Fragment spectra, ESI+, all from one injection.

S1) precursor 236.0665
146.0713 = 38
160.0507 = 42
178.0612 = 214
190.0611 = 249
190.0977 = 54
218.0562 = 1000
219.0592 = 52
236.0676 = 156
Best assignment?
C10H10N3O4+; most likely C10H9N3O4 as [M+H]+. No structure assigned. (p = 0.94). It comes off at 31 s.
Peak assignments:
- 236.0676 C10H10N3O4+ precursor
- 218.0562 C10H8N3O3+
- 190.0611 C9H8N3O2+
- 178.0612 C8H8N3O2+
- 160.0507 C8H6N3O+

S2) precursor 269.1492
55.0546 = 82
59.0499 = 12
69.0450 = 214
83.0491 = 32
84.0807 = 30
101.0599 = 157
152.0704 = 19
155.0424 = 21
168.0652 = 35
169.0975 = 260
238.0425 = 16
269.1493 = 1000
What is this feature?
Best ion formula, uncertain: C13H21N2O4+. This ion alone may not settle the call. (p = 0.80). It comes off at 32 s.
Peak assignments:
- 269.1493 C13H21N2O4+ precursor
- 169.0975 C8H13N2O2+
- 168.0652 C8H10NO3+
- 152.0704 C8H10NO2+
- 101.0599 C5H9O2+
- 84.0807 C5H10N+
- 83.0491 C5H7O+
- 69.0450 C3H5N2+
- 59.0499 C3H7O+
- 55.0546 C4H7+

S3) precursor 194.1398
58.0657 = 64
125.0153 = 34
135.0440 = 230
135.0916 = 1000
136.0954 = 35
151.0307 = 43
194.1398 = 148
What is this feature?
C9H16N5+; most likely C9H15N5 as [M+H]+. No structure assigned. (p = 0.92). It comes off at 33 s.
Peak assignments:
- 194.1398 C9H16N5+ precursor
- 135.0916 C8H11N2+
- 58.0657 C3H8N+

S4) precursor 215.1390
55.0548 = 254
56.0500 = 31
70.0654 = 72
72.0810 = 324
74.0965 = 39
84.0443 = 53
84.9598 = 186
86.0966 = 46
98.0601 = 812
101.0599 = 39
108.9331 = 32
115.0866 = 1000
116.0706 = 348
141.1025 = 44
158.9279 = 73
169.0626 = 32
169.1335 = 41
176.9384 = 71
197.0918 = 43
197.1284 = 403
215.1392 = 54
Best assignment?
The ion is C10H19N2O3+. (p = 0.99). It comes off at 35 s.
Peak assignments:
- 215.1392 C10H19N2O3+ precursor
- 197.1284 C10H17N2O2+
- 169.1335 C9H17N2O+
- 141.1025 C7H13N2O+
- 116.0706 C5H10NO2+
- 115.0866 C5H11N2O+
- 98.0601 C5H8NO+
- 86.0966 C5H12N+
- 84.0443 C4H6NO+
- 72.0810 C4H10N+
- 70.0654 C4H8N+
- 55.0548 C4H7+

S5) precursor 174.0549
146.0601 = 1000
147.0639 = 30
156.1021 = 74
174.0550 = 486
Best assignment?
C10H8NO2+; most likely C10H7NO2 as [M+H]+. No structure assigned. (p = 0.96). It comes off at 70 s.
Peak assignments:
- 174.0550 C10H8NO2+ precursor
- 146.0601 C9H8NO+
Ranked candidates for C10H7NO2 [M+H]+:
- 2-quinolinecarboxylic acid, O=C(O)c1ccc2ccccc2n1: 47%
- none of these: 53%

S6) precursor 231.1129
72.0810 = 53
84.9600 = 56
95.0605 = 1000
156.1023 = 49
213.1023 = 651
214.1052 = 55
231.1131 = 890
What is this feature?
C13H15N2O2+; most likely C13H14N2O2 as [M+H]+. No structure assigned. (p = 0.72). It comes off at 127 s.
Peak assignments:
- 231.1131 C13H15N2O2+ precursor
- 213.1023 C13H13N2O+
- 95.0605 C5H7N2+
- 72.0810 C4H10N+

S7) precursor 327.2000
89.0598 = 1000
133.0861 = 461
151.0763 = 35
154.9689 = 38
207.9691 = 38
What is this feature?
C14H30O8, seen as [M+H]+; assigned to heptaethylene glycol, OCCOCCOCCOCCOCCOCCOCCO. (p = 0.90). It comes off at 133 s.
Peak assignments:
- 133.0861 C6H13O3+
- 89.0598 C4H9O2+
Ranked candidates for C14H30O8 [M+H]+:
- heptaethylene glycol, OCCOCCOCCOCCOCCOCCOCCO: 90%
- none of these: 10%

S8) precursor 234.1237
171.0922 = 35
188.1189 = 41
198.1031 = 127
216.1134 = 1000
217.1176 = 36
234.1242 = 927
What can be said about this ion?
Best ion formula, uncertain: C12H16N3O2+. (p = 0.62). It comes off at 135 s.
Peak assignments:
- 234.1242 C12H16N3O2+ precursor
- 216.1134 C12H14N3O+
- 198.1031 C12H12N3+
- 188.1189 C11H14N3+

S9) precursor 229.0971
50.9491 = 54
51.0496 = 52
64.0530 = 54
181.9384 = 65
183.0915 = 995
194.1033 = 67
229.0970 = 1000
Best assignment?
C13H13N2O2+; most likely C13H12N2O2 as [M+H]+. No structure assigned. (p = 0.93). It comes off at 137 s.
Peak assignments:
- 229.0970 C13H13N2O2+ precursor
- 183.0915 C12H11N2+

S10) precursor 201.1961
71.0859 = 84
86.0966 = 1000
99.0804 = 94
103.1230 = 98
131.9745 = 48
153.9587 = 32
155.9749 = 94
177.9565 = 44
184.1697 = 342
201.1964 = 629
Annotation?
Level 2: C11H24N2O | [M+H]+ | CCCCCC(=O)NCCCCCN. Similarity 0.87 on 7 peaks. It comes off at 138 s.
Peak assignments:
- 201.1964 C11H25N2O+ precursor
- 184.1697 C11H22NO+
- 103.1230 C5H15N2+
- 99.0804 C6H11O+
- 86.0966 C5H12N+
- 71.0859 C5H11+

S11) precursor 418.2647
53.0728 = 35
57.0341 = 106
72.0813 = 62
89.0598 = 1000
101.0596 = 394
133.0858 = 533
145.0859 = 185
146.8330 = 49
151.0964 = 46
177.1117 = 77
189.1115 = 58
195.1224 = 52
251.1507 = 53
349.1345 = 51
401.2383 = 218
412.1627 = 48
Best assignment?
C17H40NO10+; most likely C17H36O10 as [M+NH4]+. No structure assigned. Class: Glycerolipids. (p = 0.97). It comes off at 140 s.
Peak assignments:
- 401.2383 C17H37O10+
- 195.1224 C8H19O5+
- 189.1115 C9H17O4+
- 177.1117 C8H17O4+
- 151.0964 C6H15O4+
- 145.0859 C7H13O3+
- 133.0858 C6H13O3+
- 101.0596 C5H9O2+
- 89.0598 C4H9O2+
- 57.0341 C3H5O+
Ranked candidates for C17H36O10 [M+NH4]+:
- OCCOCCOCCOCCOCCOCC(O)COCCOCCO (in silico): 8%
- OCCOCCOCCOCCOCC(O)COCCOCCOCCO (in silico): 7%
- none of these: 85%

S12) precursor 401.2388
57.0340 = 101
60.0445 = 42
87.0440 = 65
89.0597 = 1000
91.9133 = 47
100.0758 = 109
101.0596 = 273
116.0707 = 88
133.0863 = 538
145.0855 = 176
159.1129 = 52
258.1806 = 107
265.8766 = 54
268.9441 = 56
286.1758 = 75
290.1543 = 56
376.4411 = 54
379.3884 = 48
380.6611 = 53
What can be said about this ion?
C18H33N4O6+; most likely C18H32N4O6 as [M+H]+. No structure assigned. (p = 0.91). It comes off at 140 s.
Peak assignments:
- 286.1758 C13H24N3O4+
- 258.1806 C12H24N3O3+
- 159.1129 C7H15N2O2+
- 145.0855 C7H13O3+
- 133.0863 C6H13O3+
- 116.0707 C5H10NO2+
- 101.0596 C5H9O2+
- 100.0758 C5H10NO+
- 89.0597 C4H9O2+
- 87.0440 C4H7O2+
- 60.0445 C2H6NO+
- 57.0340 C3H5O+
Ranked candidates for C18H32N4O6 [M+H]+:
- CC(C)C(NC(=O)C(N)CO)C(=O)NC(C(=O)N1CCCC1C(=O)O)C(C)C (in silico): 7%
- CC(C)C(N)C(=O)NC(CO)C(=O)NC(C(=O)N1CCCC1C(=O)O)C(C)C (in silico): 4%
- none of these: 89%

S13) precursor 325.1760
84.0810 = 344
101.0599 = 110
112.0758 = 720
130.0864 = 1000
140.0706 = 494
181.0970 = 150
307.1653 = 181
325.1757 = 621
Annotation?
Best ion formula, uncertain: C16H25N2O5+. (p = 0.63). It comes off at 144 s.
Peak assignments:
- 325.1757 C16H25N2O5+ precursor
- 307.1653 C16H23N2O4+
- 181.0970 C9H13N2O2+
- 140.0706 C7H10NO2+
- 130.0864 C6H12NO2+
- 112.0758 C6H10NO+
- 101.0599 C5H9O2+
- 84.0810 C5H10N+

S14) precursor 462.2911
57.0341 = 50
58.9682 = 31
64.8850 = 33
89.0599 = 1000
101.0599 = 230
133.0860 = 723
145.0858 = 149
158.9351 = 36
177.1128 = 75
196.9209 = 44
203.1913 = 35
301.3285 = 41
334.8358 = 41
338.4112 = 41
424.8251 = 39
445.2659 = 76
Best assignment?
C19H44NO11+; most likely C19H40O11 as [M+NH4]+. No structure assigned. Class: Glycerolipids. (p = 0.97). It comes off at 150 s.
Peak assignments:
- 445.2659 C19H41O11+
- 177.1128 C8H17O4+
- 145.0858 C7H13O3+
- 133.0860 C6H13O3+
- 101.0599 C5H9O2+
- 89.0599 C4H9O2+
- 57.0341 C3H5O+
Ranked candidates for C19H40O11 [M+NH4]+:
- OCCOCCOCCOCCOCC(O)COCCOCCOCCOCCO (in silico): 6%
- OCCOCCOCCOCCOCCOCC(O)COCCOCCOCCO (in silico): 5%
- none of these: 89%

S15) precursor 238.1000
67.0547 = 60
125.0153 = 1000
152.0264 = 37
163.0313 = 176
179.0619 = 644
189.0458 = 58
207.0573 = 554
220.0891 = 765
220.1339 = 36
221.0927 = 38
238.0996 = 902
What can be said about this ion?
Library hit: Ketamine; C13H16ClNO; [M+H]+; CNC1(c2ccccc2Cl)CCCCC1=O. Regioisomers cannot be ruled out by MS2. Belongs to Benzene and substituted derivatives. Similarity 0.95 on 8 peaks. It comes off at 152 s.
Peak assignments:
- 238.0996 C13H17ClNO+ precursor
- 220.0891 C13H15ClN+
- 207.0573 C12H12ClO+
- 189.0458 C12H10Cl+
- 179.0619 C11H12Cl+
- 163.0313 C10H8Cl+
- 152.0264 C8H7ClN+
- 125.0153 C7H6Cl+ chlorobenzyl
- 67.0547 C5H7+

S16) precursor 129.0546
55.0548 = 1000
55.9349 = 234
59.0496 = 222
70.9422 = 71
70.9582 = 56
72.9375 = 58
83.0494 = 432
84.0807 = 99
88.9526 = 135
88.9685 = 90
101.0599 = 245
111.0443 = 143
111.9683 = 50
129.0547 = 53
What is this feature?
The ion is C6H9O3+. This ion alone may not settle the call. (p = 0.96). It comes off at 153 s.
Peak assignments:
- 129.0547 C6H9O3+ precursor
- 111.0443 C6H7O2+
- 101.0599 C5H9O2+
- 83.0494 C5H7O+
- 59.0496 C3H7O+
- 55.0548 C4H7+

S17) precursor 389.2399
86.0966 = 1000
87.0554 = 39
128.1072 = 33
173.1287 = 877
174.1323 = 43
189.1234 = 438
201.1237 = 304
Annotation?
C17H33N4O6+; most likely C17H32N4O6 as [M+H]+. No structure assigned. Class: Polypeptides. (p = 0.98). It comes off at 154 s.
Peak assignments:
- 201.1237 C9H17N2O3+
- 189.1234 C8H17N2O3+
- 173.1287 C8H17N2O2+
- 86.0966 C5H12N+
Ranked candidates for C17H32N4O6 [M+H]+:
- CC(C)CC(NC(=O)C(N)CO)C(=O)NC(CC(C)C)C(=O)NCC(=O)O (in silico): 12%
- CCC(C)C(NC(=O)C(N)CO)C(=O)NC(CC(C)C)C(=O)NCC(=O)O (in silico): 3%
- none of these: 85%

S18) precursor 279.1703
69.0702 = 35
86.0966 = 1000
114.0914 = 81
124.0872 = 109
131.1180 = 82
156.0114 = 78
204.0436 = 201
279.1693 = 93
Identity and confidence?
C15H23N2O3+; most likely C15H22N2O3 as [M+H]+. No structure assigned. Class: Carboxylic acids and derivatives. (p = 0.99). It comes off at 154 s.
Peak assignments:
- 279.1693 C15H23N2O3+ precursor
- 131.1180 C6H15N2O+
- 114.0914 C6H12NO+
- 86.0966 C5H12N+
Ranked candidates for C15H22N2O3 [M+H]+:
- H-Ile-Phe, CCC(C)C(N)C(=O)NC(Cc1ccccc1)C(=O)O: 16%
- H-Leu-Phe-OH, CC(C)CC(N)C(=O)NC(Cc1ccccc1)C(=O)O: 12%
- none of these: 72%

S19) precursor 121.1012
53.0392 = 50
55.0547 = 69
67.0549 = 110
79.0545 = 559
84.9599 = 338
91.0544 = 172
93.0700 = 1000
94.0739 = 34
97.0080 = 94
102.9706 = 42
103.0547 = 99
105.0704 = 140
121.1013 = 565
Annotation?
The ion is C9H13+. (p = 1.00). It comes off at 154 s.
Peak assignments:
- 121.1013 C9H13+ precursor
- 105.0704 C8H9+
- 93.0700 C7H9+
- 91.0544 C7H7+
- 79.0545 C6H7+
- 67.0549 C5H7+
- 55.0547 C4H7+
- 53.0392 C4H5+

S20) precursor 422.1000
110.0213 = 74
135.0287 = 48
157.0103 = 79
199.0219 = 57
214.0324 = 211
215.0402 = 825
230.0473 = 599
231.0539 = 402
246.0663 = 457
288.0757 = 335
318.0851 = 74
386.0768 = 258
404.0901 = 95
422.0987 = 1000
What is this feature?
The ion is best explained as C19H13FN7O4+. It comes off at 155 s.
Peak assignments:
- 422.0987 C19H13FN7O4+ precursor
- 404.0901 C19H11FN7O3+
- 386.0768 C19H10N6O4+•
- 246.0663 C15H8N3O+
- 230.0473 C10H5FN5O+

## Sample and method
Organism: Rattus norvegicus
Instrument: Q Exactive
Preparation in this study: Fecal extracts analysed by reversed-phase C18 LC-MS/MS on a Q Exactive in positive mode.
This injection: treatment: prebiotic diet; setting: chronic disruption of rhythms; material: feces
Project: ONR Primary - Rat - fecal
